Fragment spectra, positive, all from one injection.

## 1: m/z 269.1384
269.138	999	C14H21O5+ precursor
251.128	633	C14H19O4+ (H2O lost)
167.070	313	C9H11O3+
223.133	280	C13H19O3+ (CH2O2 lost)
191.107	192	C12H15O2+ (C2H6O3 lost)
177.091	164	C11H13O2+ (C3H8O3 lost)
205.123	162	C13H17O2+ (CH2O2 + H2O lost)
209.117	150	C12H17O3+ (C2H4O2 lost)
237.113	129	C13H17O4+ (CH4O lost)
149.060	123	C9H9O2+
Assignment: Composition C14H21O5+; not identified further. Estimated probability 1.00. Elutes at 6.6 min.

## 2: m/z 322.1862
101.060	999	C5H9O2+
287.149	158	C14H23O6+ (H2O + NH3 lost)
109.101	122	C8H13+
155.107	99	C9H15O2+
199.133	60	C11H19O3+
187.097	55	C9H15O4+
111.044	53	C6H7O2+
99.044	31
137.096	27
290.103	26
Assignment: Ion formula probably C14H28NO7+. Estimated probability 0.75. Elutes at 6.6 min.

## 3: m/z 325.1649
127.076	999	C7H11O2+
233.117	708	C14H17O3+ (C3H8O3 lost)
275.127	556	C16H19O4+ (CH6O2 lost)
247.133	535	C15H19O3+ (C2H6O3 lost)
307.153	427	C17H23O5+ (H2O lost)
325.165	414	C17H25O6+ precursor
187.112	339	C13H15O+
139.075	335	C8H11O2+
109.065	330	C7H9O+
81.070	316	C6H9+
Assignment: Likely formula C17H24O6 ([M+H]+, ion C17H25O6+). Estimated probability 0.75. Elutes at 6.6 min.

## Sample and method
Source given for the study: environmental samples
Mass spectrometer: Q Exactive
Preparation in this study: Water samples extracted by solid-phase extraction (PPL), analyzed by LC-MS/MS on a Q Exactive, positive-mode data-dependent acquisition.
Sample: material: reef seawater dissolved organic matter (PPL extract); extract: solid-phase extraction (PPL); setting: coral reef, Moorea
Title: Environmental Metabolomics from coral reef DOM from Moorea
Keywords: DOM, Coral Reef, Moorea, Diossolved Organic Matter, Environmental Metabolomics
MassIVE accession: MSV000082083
